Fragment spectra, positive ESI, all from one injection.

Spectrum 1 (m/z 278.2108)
{"msms": [[91.054,366,"C7H7+"],[186.149,219,"C10H20NO2+"],[278.211,999,"C17H28NO2+ precursor"]]}
-> Likely formula C17H27NO2 ([M+H]+, ion C17H28NO2+). Eluted at 2.6 min.
Structure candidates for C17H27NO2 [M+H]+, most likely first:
  0.11 1-(3,5-dimethylpiperidin-1-yl)-3-phenylmethoxypropan-2-ol, CC1CC(C)CN(CC(O)COCc2ccccc2)C1
  0.89 something else

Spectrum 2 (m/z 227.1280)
{"msms": [[95.086,85,"C7H11+"],[105.070,40,"C8H9+"],[109.065,175,"C7H9O+"],[123.080,47,"C8H11O+"],[151.075,63,"C9H11O2+"],[167.107,41,"C10H15O2+"],[169.086,999,"C9H13O3+"],[184.100,389]]}
-> Likely formula C12H18O4 ([M+H]+, ion C12H19O4+). Eluted at 3.0 min.
Structure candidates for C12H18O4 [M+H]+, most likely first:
  0.21 CC(=O)CC1CCC2OC3COCC2(C3)O1
  0.79 something else

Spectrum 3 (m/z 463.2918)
{"msms": [[86.097,807,"C5H12N+"],[120.081,999,"C8H10N+"],[132.102,98,"C6H14NO2+"],[157.134,268,"C8H17N2O+"],[166.086,146,"C9H12NO2+"],[185.128,178,"C9H17N2O2+"],[199.181,225,"C11H23N2O+"],[203.139,132,"C9H19N2O3+"],[227.176,191,"C12H23N2O2+"],[233.165,417,"C14H21N2O+"],[237.124,134,"C12H17N2O3+"],[261.160,246,"C15H21N2O2+"],[279.170,242,"C15H23N2O3+"],[463.291,385,"C24H39N4O5+ precursor"]]}
-> Likely formula C24H38N4O5 ([M+H]+, ion C24H39N4O5+). Eluted at 2.9 min.
Structure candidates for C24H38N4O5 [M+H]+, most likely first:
  0.18 CC(C)CC(N)C(=O)NC(CC(C)C)C(=O)NC(C)C(=O)NC(Cc1ccccc1)C(=O)O
  0.03 CCC(C)C(NC(=O)C(N)CC(C)C)C(=O)NC(C)C(=O)NC(Cc1ccccc1)C(=O)O (in silico)
  0.79 something else

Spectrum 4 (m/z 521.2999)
{"msms": [[84.045,58,"C4H6NO+"],[86.097,999,"C5H12N+"],[102.055,67,"C4H8NO2+"],[120.081,204,"C8H10N+"],[166.086,286,"C9H12NO2+"],[199.181,548,"C11H23N2O+"],[213.123,42,"C10H17N2O3+"],[215.140,99,"C10H19N2O3+"],[227.176,370,"C12H23N2O2+"],[231.113,244,"C13H15N2O2+"],[243.134,144,"C11H19N2O4+"],[277.118,698,"C14H17N2O4+"],[295.129,131,"C14H19N2O5+"],[356.218,94,"C17H30N3O5+"]]}
-> Likely formula C26H40N4O7 ([M+H]+, ion C26H41N4O7+). Eluted at 2.9 min.
Structure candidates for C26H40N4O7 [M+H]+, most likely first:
  0.11 CCC(C)C(N)C(=O)NC(C(=O)NC(CCC(=O)O)C(=O)NC(Cc1ccccc1)C(=O)O)C(C)CC (in silico)
  0.04 CCC(C)C(N)C(=O)NC(CC(C)C)C(=O)NC(CCC(=O)O)C(=O)NC(Cc1ccccc1)C(=O)O (in silico)
  0.04 CCC(C)C(NC(=O)C(N)CC(C)C)C(=O)NC(CCC(=O)O)C(=O)NC(Cc1ccccc1)C(=O)O (in silico)
  0.81 something else

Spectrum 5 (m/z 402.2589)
{"msms": [[86.097,983,"C5H12N+"],[88.039,89,"C3H6NO2+"],[144.102,139,"C7H14NO2+"],[185.165,999,"C10H21N2O+"],[190.108,478,"C8H16NO4+"],[213.160,421,"C11H21N2O2+"],[303.191,170,"C14H27N2O5+"]]}
-> Likely formula C19H35N3O6 ([M+H]+, ion C19H36N3O6+). Eluted at 3.0 min.

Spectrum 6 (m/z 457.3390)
{"msms": [[86.097,999,"C5H12N+"],[185.165,493,"C10H21N2O+"],[199.181,58,"C11H23N2O+"],[213.160,417,"C11H21N2O2+"],[245.186,375,"C12H25N2O3+"],[326.244,60,"C17H32N3O3+"]]}
-> Likely formula C23H44N4O5 ([M+H]+, ion C23H45N4O5+). Eluted at 2.9 min.

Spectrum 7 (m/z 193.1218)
{"msms": [[91.054,57,"C7H7+"],[93.070,41,"C7H9+"],[105.070,224,"C8H9+"],[119.086,261,"C9H11+"],[131.086,63,"C10H11+"],[133.101,999,"C10H13+"],[147.117,395,"C11H15+"],[157.102,110,"C12H13+"],[165.128,41,"C11H17O+"],[175.112,322,"C12H15O+"],[193.122,186,"C12H17O2+ precursor"]]}
-> The ion is C12H17O2+. Eluted at 2.7 min.

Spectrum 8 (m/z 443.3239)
{"msms": [[86.097,999,"C5H12N+"],[120.081,42,"C8H10N+"],[132.102,71,"C6H14NO2+"],[136.076,74,"C8H10NO+"],[171.149,457,"C9H19N2O+"],[185.165,784,"C10H21N2O+"],[199.144,442,"C10H19N2O2+"],[213.160,872,"C11H21N2O2+"],[231.171,477,"C11H23N2O3+"],[245.186,437,"C12H25N2O3+"],[267.207,70,"C15H27N2O2+"],[312.227,207,"C16H30N3O3+"]]}
-> Likely formula C22H42N4O5 ([M+H]+, ion C22H43N4O5+). Eluted at 2.8 min.

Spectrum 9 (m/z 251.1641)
{"msms": [[83.086,47,"C6H11+"],[89.060,999],[101.096,101,"C6H13O+"],[107.070,44,"C4H11O3+"],[107.086,44,"C8H11+"],[109.101,151,"C8H13+"],[113.060,60,"C6H9O2+"],[133.086,257],[133.101,96,"C10H13+"],[145.122,108,"C8H17O2+"],[173.133,54,"C13H17+"],[195.123,87],[216.131,45],[233.154,153,"C15H21O2+"]]}
-> The ion is C15H23O3+. Eluted at 2.9 min.

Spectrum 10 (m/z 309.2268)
{"msms": [[99.081,57,"C6H11O+"],[117.091,999,"C6H13O2+"],[126.053,41],[164.128,57],[175.133,201,"C9H19O3+"],[189.102,48],[193.144,42,"C9H21O4+"],[206.152,48],[247.167,65],[251.209,89],[291.157,62]]}
-> Likely formula C15H32O6 ([M+H]+, ion C15H33O6+). Eluted at 2.9 min.
Structure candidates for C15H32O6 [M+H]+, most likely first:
  0.19 PPG (5), CC(O)COC(C)COC(C)COC(C)COC(C)CO
  0.10 OCCCOCCCOCCCOCCCOCCCO
  0.08 CC(O)COCC(C)OC(C)COCC(C)OC(C)CO
  0.05 CC(O)COC(C)COCC(C)OCC(C)OCC(C)O
  0.03 CC(O)COCC(C)OCC(C)OCC(C)OCC(C)O (in silico)
  0.55 something else

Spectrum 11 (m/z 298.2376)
{"msms": [[81.070,73,"C6H9+"],[109.065,169,"C7H9O+"],[109.101,156,"C8H13+"],[121.101,162,"C9H13+"],[159.117,66,"C12H15+"],[175.148,156],[177.127,165],[217.159,267,"C15H21O+"],[219.073,79],[229.076,72],[235.169,999,"C15H23O2+"],[253.087,138],[280.063,175],[298.240,85,"C17H32NO3+ precursor"]]}
-> Likely formula C17H28O3 ([M+NH4]+, ion C17H32NO3+). Eluted at 2.9 min.

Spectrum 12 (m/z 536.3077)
{"msms": [[86.097,819,"C5H12N+"],[120.081,194,"C8H10N+"],[128.107,198,"C7H14NO+"],[143.118,519,"C7H15N2O+"],[166.086,462,"C9H12NO2+"],[171.113,258,"C8H15N2O2+"],[173.129,290,"C8H17N2O2+"],[183.113,407,"C9H15N2O2+"],[201.124,326,"C9H17N2O3+"],[240.134,999,"C11H18N3O3+"],[258.145,358,"C11H20N3O4+"],[272.160,189,"C12H22N3O4+"],[343.234,661,"C16H31N4O4+"],[371.229,339,"C17H31N4O5+"]]}
-> Likely formula C26H41N5O7 ([M+H]+, ion C26H42N5O7+). Eluted at 2.7 min.

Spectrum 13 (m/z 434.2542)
{"msms": [[91.054,113,"C7H7+"],[118.065,52,"C8H8N+"],[119.049,128,"C8H7O+"],[159.117,117,"C12H15+"],[180.066,428,"C9H10NO3+"],[201.164,444,"C15H21+"],[219.175,332,"C15H23O+"],[237.185,999,"C15H25O2+"]]}
-> The ion is C24H36NO6+. Eluted at 2.6 min.

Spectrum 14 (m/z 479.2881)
{"msms": [[86.097,999,"C5H12N+"],[120.081,745,"C8H10N+"],[136.076,862,"C8H10NO+"],[166.086,164,"C9H12NO2+"],[173.129,216,"C8H17N2O2+"],[187.144,511,"C9H19N2O2+"],[201.123,237,"C9H17N2O3+"],[207.113,149,"C11H15N2O2+"],[215.140,363,"C10H19N2O3+"],[233.165,145,"C14H21N2O+"],[249.160,276,"C14H21N2O2+"],[265.154,321,"C14H21N2O3+"],[277.154,191,"C15H21N2O3+"],[479.286,365,"C24H39N4O6+ precursor"]]}
-> Likely formula C24H38N4O6 ([M+H]+, ion C24H39N4O6+). Eluted at 2.7 min.

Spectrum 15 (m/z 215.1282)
{"msms": [[79.054,20,"C6H7+"],[81.070,18,"C6H9+"],[83.049,9,"C5H7O+"],[83.086,66,"C6H11+"],[93.070,13,"C7H9+"],[97.101,176,"C7H13+"],[107.086,45,"C8H11+"],[109.101,13,"C8H13+"],[125.096,131,"C8H13O+"],[135.080,16,"C9H11O+"],[153.091,9,"C9H13O2+"],[189.112,20,"C9H17O4+"],[197.117,10,"C11H17O3+"],[215.128,999,"C11H19O4+ precursor"]]}
-> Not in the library, but it fragments like Azelaic acid (O=C(O)CCCCCCCC(=O)O) offset by +26.0157 = +C2H2. Likely C11H18O4, observed as [M+H]+. Most simply C2H2 more (two carbons and a double bond), position undetermined. The scaffold is a hypothesis. Eluted at 2.9 min.

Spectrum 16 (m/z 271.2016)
{"msms": [[98.097,661,"C6H12N+"],[116.071,75,"C5H10NO2+"],[169.134,146,"C9H17N2O+"],[172.133,999,"C9H18NO2+"],[200.164,212,"C11H22NO2+"],[271.201,345,"C14H27N2O3+ precursor"]]}
-> Best ion formula, uncertain: C14H27N2O3+. Eluted at 2.8 min.

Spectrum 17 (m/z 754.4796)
{"msms": [[87.044,193,"C4H7O2+"],[89.060,999,"C4H9O2+"],[103.075,880,"C5H11O2+"],[133.086,592,"C6H13O3+"],[147.101,338,"C7H15O3+"],[177.112,160,"C8H17O4+"],[754.480,67,"C33H72NO17+ precursor"]]}
-> Likely formula C33H68O17 ([M+NH4]+, ion C33H72NO17+). Likely class: Organooxygen compounds. Eluted at 2.9 min.
Structure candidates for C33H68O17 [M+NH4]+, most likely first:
  0.48 COCCOCCOCCOCCOCCOCCOCCOCCOCCOCCOCCOCCOCCOCCOCCOCCO
  0.52 something else

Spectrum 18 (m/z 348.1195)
{"msms": [[158.048,99],[201.066,895,"C11H9N2O2+"],[219.077,357,"C11H11N2O3+"],[229.061,383,"C12H9N2O3+"],[247.071,999,"C12H11N2O4+"],[330.108,111,"C16H16N3O5+"],[348.119,490,"C16H18N3O6+ precursor"]]}
-> Likely formula C16H17N3O6 ([M+H]+, ion C16H18N3O6+). Eluted at 2.8 min.

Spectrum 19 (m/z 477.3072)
{"msms": [[86.097,113,"C5H12N+"],[120.081,999,"C8H10N+"],[121.084,73],[136.076,274,"C8H10NO+"],[137.079,104],[171.149,322,"C9H19N2O+"],[185.165,59,"C10H21N2O+"],[199.144,223,"C10H19N2O2+"],[213.160,49,"C11H21N2O2+"],[219.150,49,"C13H19N2O+"],[247.144,46,"C14H19N2O2+"],[279.170,428,"C15H23N2O3+"],[283.144,104],[284.147,155,"C12H20N4O4+•"]]}
-> Likely formula C25H40N4O5 ([M+H]+, ion C25H41N4O5+). Eluted at 2.9 min.

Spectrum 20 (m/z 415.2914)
{"msms": [[86.097,999,"C5H12N+"],[132.102,56,"C6H14NO2+"],[143.118,121,"C7H15N2O+"],[171.113,102,"C8H15N2O2+"],[189.123,93,"C8H17N2O3+"],[199.181,329,"C11H23N2O+"],[227.176,167,"C12H23N2O2+"],[245.186,75,"C12H25N2O3+"],[284.197,97,"C14H26N3O3+"],[302.207,50,"C14H28N3O4+"]]}
-> Likely formula C20H38N4O5 ([M+H]+, ion C20H39N4O5+). Eluted at 2.8 min.

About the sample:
Organism: Amycolatopsis
MS platform: Q-Exactive
Preparation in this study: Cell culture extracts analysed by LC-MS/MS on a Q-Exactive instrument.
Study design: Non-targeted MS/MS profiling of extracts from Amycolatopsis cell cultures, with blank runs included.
Material: cell culture extract
Method: Q-Exactive LC-MS/MS
Study: Amycolatopsis Extracts
Accession: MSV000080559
